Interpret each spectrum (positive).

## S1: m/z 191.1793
strong (>30%): 135.116 [C10H15+] 191.179 [C14H23+ (precursor)]
medium (5-30%): 83.086 [C6H11+] 121.101 [C9H13+] 145.101 149.059 149.096 149.132 [C11H17+] 163.112 167.977 173.096
weak (<5%): 107.085 [C8H11+] 135.080 142.102
ID: Ion formula C14H23+; adduct and structure open. Estimated probability 0.99. Elutes at 506 s.

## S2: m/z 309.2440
strong (>30%): 277.216 [C18H29O2+] 309.242 [C19H33O3+ (precursor)]
medium (5-30%): 85.101 [C6H13+] 113.096 [C7H13O+] 125.096 [C8H13O+] 151.112 [C10H15O+] 165.127 [C11H17O+] 199.059 259.207
weak (<5%): 97.102 [C7H13+] 107.086 109.101 [C8H13+] 203.129 207.139
ID: Ion formula C19H33O3+; adduct and structure open. Estimated probability 1.00. Elutes at 516 s.

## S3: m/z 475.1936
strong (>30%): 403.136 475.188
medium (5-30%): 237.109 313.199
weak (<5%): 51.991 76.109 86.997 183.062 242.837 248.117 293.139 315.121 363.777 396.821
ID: Unassigned. Elutes at 516 s.

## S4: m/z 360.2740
strong (>30%): 160.097 [C7H14NO3+] 227.200 [C14H27O2+]
medium (5-30%): 100.075 [C5H10NO+] 116.070 [C5H10NO2+] 161.100 178.107 [C7H16NO4+] 228.204 360.274 [C19H38NO5+ (precursor)]
weak (<5%): 74.060 128.070 300.253
ID: Ion formula C19H38NO5+; adduct and structure open. Estimated probability 0.98. Elutes at 524 s.

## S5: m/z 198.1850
strong (>30%): 198.185 [C12H24NO+ (precursor)]
medium (5-30%): 83.085 [C6H11+] 97.101 [C7H13+] 163.148 [C12H19+] 181.158 [C12H21O+]
weak (<5%): 97.065 [C6H9O+] 100.076 [C5H10NO+] 107.085 [C8H11+] 109.101 [C8H13+] 111.080 [C7H11O+] 114.091 [C6H12NO+] 121.101 [C9H13+] 125.096 [C8H13O+] 128.107 [C7H14NO+]
ID: Ion formula C12H24NO+; adduct and structure open. Possibly formed in the source. Estimated probability 1.00. Elutes at 528 s.

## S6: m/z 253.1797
strong (>30%): 197.117 [C11H17O3+]
medium (5-30%): 141.054 [C7H9O3+] 179.106 [C11H15O2+] 253.177 [C15H25O3+ (precursor)]
weak (<5%): 111.044 123.043 179.143
ID: Likely formula C15H24O3 ([M+H]+, ion C15H25O3+). Estimated probability 0.98. Elutes at 537 s.

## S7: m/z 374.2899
strong (>30%): 146.081 [C6H12NO3+] 255.231 [C16H31O2+]
medium (5-30%): 118.086 [C5H12NO2+] 164.091 [C6H14NO4+] 374.288 [C20H40NO5+ (precursor)]
weak (<5%): 100.075 [C5H10NO+] 128.070 328.284
ID: Likely formula C20H39NO5 ([M+H]+, ion C20H40NO5+). Likely class: Carboxylic acids and derivatives. Estimated probability 0.99. Elutes at 538 s.
Chance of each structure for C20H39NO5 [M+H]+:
- CCCCCCCCCCCCCC(=O)OCCN(CCO)CC(=O)O (in silico): 17%
- not listed: 83%

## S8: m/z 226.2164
strong (>30%): 163.148 [C12H19+] 180.174 [C12H22N+] 226.216 [C14H28NO+ (precursor)]
medium (5-30%): 84.974 90.913 95.085 [C7H11+] 99.068 107.085 [C8H11+] 121.101 [C9H13+] 129.976 173.132 181.158 [C12H21O+] 198.184 [C12H24NO+] 223.050
ID: Ion formula C14H28NO+; adduct and structure open. Estimated probability 0.92. Elutes at 543 s.

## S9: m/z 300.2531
strong (>30%): 127.111 [C8H15O+] 156.138 [C9H18NO+]
medium (5-30%): 109.101 [C8H13+] 121.101 [C9H13+] 139.111 [C9H15O+] 145.122 [C8H17O2+] 157.122 [C9H17O2+] 172.133 [C9H18NO2+] 173.117 [C9H17O3+] 174.148 [C9H20NO2+] 183.174 [C12H23O+] 283.226 [C17H31O3+] 300.253 [C17H34NO3+ (precursor)]
weak (<5%): 111.116 [C8H15+]
ID: Ion formula C17H34NO3+; adduct and structure open. Estimated probability 1.00. Elutes at 545 s.

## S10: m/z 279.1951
strong (>30%): 279.195 [C17H27O3+ (precursor)]
medium (5-30%): 149.022 191.106 [C12H15O2+] 223.132 [C13H19O3+]
weak (<5%): 109.101 [C8H13+] 121.101 [C9H13+] 155.069 [C8H11O3+] 163.110 [C11H15O+] 204.043 205.158 [C14H21O+] 219.101 219.138 [C14H19O2+] 247.169 [C16H23O2+] 251.143
ID: Ion formula C17H27O3+; adduct and structure open. Estimated probability 0.97. Elutes at 548 s.
Chance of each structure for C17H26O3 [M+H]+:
- methyl 3,5-ditert-butyl-4-methoxybenzoate, COC(=O)c1cc(C(C)(C)C)c(OC)c(C(C)(C)C)c1: 17%
- 3,5-ditert-butyl-4-(methoxymethoxy)benzaldehyde, COCOc1c(C(C)(C)C)cc(C=O)cc1C(C)(C)C: 4%
- methyl 3-tert-butyl-5-methyl-2-(2-methylpropoxy)benzoate, COC(=O)c1cc(C)cc(C(C)(C)C)c1OCC(C)C: 3%
- not listed: 76%

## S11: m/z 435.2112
strong (>30%): 321.143 [C12H27NaO6P+]
medium (5-30%): 115.075 [C6H11O2+] 146.981 [C2H5NaO4P+] 203.044 [C6H13NaO4P+] 221.054 [C6H15NaO5P+]
weak (<5%): 210.185 407.119 412.123 430.133
ID: Likely formula C18H37O8P ([M+Na]+, ion C18H37NaO8P+). Likely class: Organic phosphoric acids and derivatives. Estimated probability 0.98. Elutes at 558 s.
Chance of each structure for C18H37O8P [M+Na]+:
- bis(2-butoxyethyl) 2-(4-oxobutoxy)ethyl phosphate, CCCCOCCOP(=O)(OCCOCCCC)OCCOCCCC=O: 11%
- CCCCOCCOP(=O)(OCCOCCCC)OCCOC(=O)CCC (in silico): 8%
- CCCCOCCOP(=O)(OCCOCCCC)OCCOC(=O)C(C)C (in silico): 3%
- not listed: 78%

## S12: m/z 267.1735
strong (>30%): 98.984 [H4O4P+]
medium (5-30%): 116.994 155.046 [C4H12O4P+]
weak (<5%): 140.011 151.111 211.109 249.185 267.175
ID: C12H27O4P, seen as [M+H]+; assigned to Tributyl phosphate, CCCCOP(=O)(OCCCC)OCCCC. Likely class: Organic phosphoric acids and derivatives. Estimated probability 0.90. Elutes at 561 s.
Chance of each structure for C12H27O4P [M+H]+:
- Tributyl phosphate, CCCCOP(=O)(OCCCC)OCCCC: 90%
- not listed: 10%

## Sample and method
Source given for the study: environmental samples
Acquired on: Q Exactive
Study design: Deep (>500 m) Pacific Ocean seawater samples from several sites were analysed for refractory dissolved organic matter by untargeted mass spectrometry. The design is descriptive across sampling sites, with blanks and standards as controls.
This injection: setting: GOSHIP cruise, Pacific, deep water (>500 m); material: deep seawater dissolved organic matter
Study: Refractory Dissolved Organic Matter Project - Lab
Keywords: dissolved organic matter
Repository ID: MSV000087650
